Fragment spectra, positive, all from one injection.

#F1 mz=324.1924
x=85.0650 y=20 (C5H9O+) | x=86.0966 y=21 (C5H12N+) | x=137.0238 y=34 (C7H5O3+) | x=161.1075 y=61 (C10H13N2+) | x=177.1390 y=39 (C11H17N2+) | x=209.1177 y=21 (C12H17O3+) | x=227.1279 y=39 (C12H19O4+) | x=283.0603 y=22 | x=306.1816 y=100 (C16H24N3O3+) | x=324.1924 y=68 (precursor)
Best ion formula, uncertain: C16H26N3O4+. tR 2.3 min.

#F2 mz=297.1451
x=70.0655 y=19 (C4H8N+) | x=72.0811 y=17 (C4H10N+) | x=81.0337 y=31 (C5H5O+) | x=84.0809 y=25 (C5H10N+) | x=86.0966 y=24 (C5H12N+) | x=120.0811 y=100 (C8H10N+) | x=154.0865 y=16 (C8H12NO2+) | x=184.0609 y=35 (C8H10NO4+) | x=252.0870 y=17 (C12H14NO5+) | x=297.1448 y=48 (precursor)
Ion formula C14H21N2O5+; adduct and structure open. Class: Carboxylic acids and derivatives. tR 2.2 min.

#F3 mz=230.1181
x=70.0655 y=8 (C4H8N+) | x=72.0811 y=7 (C4H10N+) | x=86.0965 y=8 | x=105.0701 y=100 (C8H9+) | x=106.0734 y=7 | x=144.0811 y=13 (C10H10N+) | x=158.0965 y=12 (C11H12N+) | x=184.0974 y=7 | x=194.1182 y=7 | x=230.1178 y=61 (precursor)
Best ion formula, uncertain: C14H16NO2+. tR 2.2 min.

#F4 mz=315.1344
x=70.0655 y=8 (C4H8N+) | x=72.0811 y=7 (C4H10N+) | x=86.0965 y=13 (C5H12N+) | x=96.0444 y=56 (C5H6NO+) | x=120.0811 y=12 (C8H10N+) | x=146.0967 y=26 (C10H12N+) | x=174.0917 y=6 (C11H12NO+) | x=192.1023 y=11 (C11H14NO2+) | x=269.1283 y=7 (C16H17N2O2+) | x=315.1338 y=100 (precursor)
Ion formula C17H19N2O4+; adduct and structure open. Class: Carboxylic acids and derivatives. tR 2.3 min.
Structure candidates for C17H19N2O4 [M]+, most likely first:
  22% CC(C(=O)NC(Cc1ccccc1)C(=O)O)[n+]1cccc(O)c1 (in silico)
  78% not listed

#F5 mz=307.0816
x=70.0654 y=18 | x=86.0965 y=12 | x=96.0444 y=12 | x=101.0235 y=24 (C4H5O3+) | x=116.0708 y=19 | x=219.0653 y=16 (C12H11O4+) | x=229.0497 y=32 (C13H9O4+) | x=233.0446 y=16 (C12H9O5+) | x=247.0602 y=100 (C13H11O5+) | x=248.0636 y=14
Precursor ion composition C15H15O7+; no structure assigned. tR 2.3 min.

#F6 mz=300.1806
x=72.0811 y=14 (C4H10N+) | x=86.0965 y=21 (C5H12N+) | x=116.0708 y=10 (C5H10NO2+) | x=154.1228 y=15 (C9H16NO+) | x=166.1229 y=21 (C10H16NO+) | x=236.1646 y=80 (C14H22NO2+) | x=237.1684 y=12 | x=264.1596 y=35 (C15H22NO3+) | x=283.1074 y=18 | x=300.1805 y=100 (precursor)
Ion formula C15H26NO5+; adduct and structure open. tR 2.3 min.

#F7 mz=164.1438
x=80.0496 y=2 (C5H6N+) | x=91.0543 y=2 (C7H7+) | x=107.0732 y=2 (C7H9N+•) | x=108.0809 y=3 (C7H10N+) | x=118.0324 y=4 | x=119.0859 y=3 (C9H11+) | x=120.0811 y=16 (C8H10N+) | x=123.0444 y=2 | x=124.0761 y=3 | x=164.1436 y=100 (precursor)
Likely formula C11H17N ([M+H]+, ion C11H18N+). tR 2.3 min.

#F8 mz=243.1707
x=86.0966 y=63 (C5H12N+) | x=96.0444 y=19 (C5H6NO+) | x=103.0544 y=13 (C8H7+) | x=131.0495 y=17 (C9H7O+) | x=154.1229 y=38 (C9H16NO+) | x=172.1334 y=10 (C9H18NO2+) | x=208.1336 y=100 (C12H18NO2+) | x=209.1370 y=13 | x=225.1599 y=19 (C12H21N2O2+) | x=243.1704 y=21 (precursor)
Ion formula C12H23N2O3+; adduct and structure open. tR 2.3 min.

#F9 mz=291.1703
x=70.0655 y=6 (C4H8N+) | x=72.0811 y=8 (C4H10N+) | x=84.0809 y=11 (C5H10N+) | x=86.0966 y=7 (C5H12N+) | x=98.0965 y=100 (C6H12N+) | x=99.0999 y=5 | x=120.0811 y=7 (C8H10N+) | x=132.0845 y=21 | x=274.1072 y=7 | x=291.1704 y=37 (precursor)
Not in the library, but it fragments like H-Leu-Phe-OH (CC(C)CC(N)C(=O)NC(Cc1ccccc1)C(=O)O) offset by +12.0000 = +C. So [M+H]+ of C16H22N2O3. The formula is firmer than the structure. tR 2.2 min.

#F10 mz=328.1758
x=70.0655 y=76 (C4H8N+) | x=72.0811 y=54 (C4H10N+) | x=86.0966 y=50 (C5H12N+) | x=116.0708 y=35 (C5H10NO2+) | x=154.1229 y=100 (C9H16NO+) | x=170.1177 y=39 (C9H16NO2+) | x=183.1497 y=18 | x=185.1653 y=19 | x=310.1647 y=36 (C16H24NO5+) | x=328.1748 y=98 (precursor)
Best ion formula, uncertain: C16H26NO6+. tR 2.3 min.

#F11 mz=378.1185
x=70.0655 y=41 | x=86.0966 y=43 | x=139.0394 y=54 (C7H7O3+) | x=147.0444 y=53 (C9H7O2+) | x=163.0391 y=41 (C9H7O3+) | x=181.0499 y=70 (C9H9O4+) | x=233.0447 y=35 (C12H9O5+) | x=255.0654 y=62 (C15H11O4+) | x=301.0709 y=100 (C16H13O6+) | x=325.0710 y=41 (C18H13O6+)
Ion formula C18H20NO8+; adduct and structure open. tR 2.2 min.

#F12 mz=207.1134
x=91.0543 y=30 (C7H7+) | x=106.0653 y=15 (C7H8N+) | x=117.0701 y=7 (C9H9+) | x=119.0858 y=40 (C9H11+) | x=161.0598 y=4 | x=162.0551 y=10 | x=162.0915 y=100 (C10H12NO+) | x=163.0868 y=9 | x=163.0948 y=11 | x=207.1131 y=7 (precursor)
Phenylethylmalonamide, C11H14N2O2, [M+H]+, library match (level 2). SMILES CCC(C(N)=O)(C(N)=O)c1ccccc1. Compound class: Benzene and substituted derivatives. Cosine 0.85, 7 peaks. tR 2.2 min.

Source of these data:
Organism: Homo sapiens
Acquired on: Q Exactive
Preparation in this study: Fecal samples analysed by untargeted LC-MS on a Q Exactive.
Material: feces
Clinical group: inflammatory bowel disease
Dataset: IBD Stool Samples Metabolomics
Tags: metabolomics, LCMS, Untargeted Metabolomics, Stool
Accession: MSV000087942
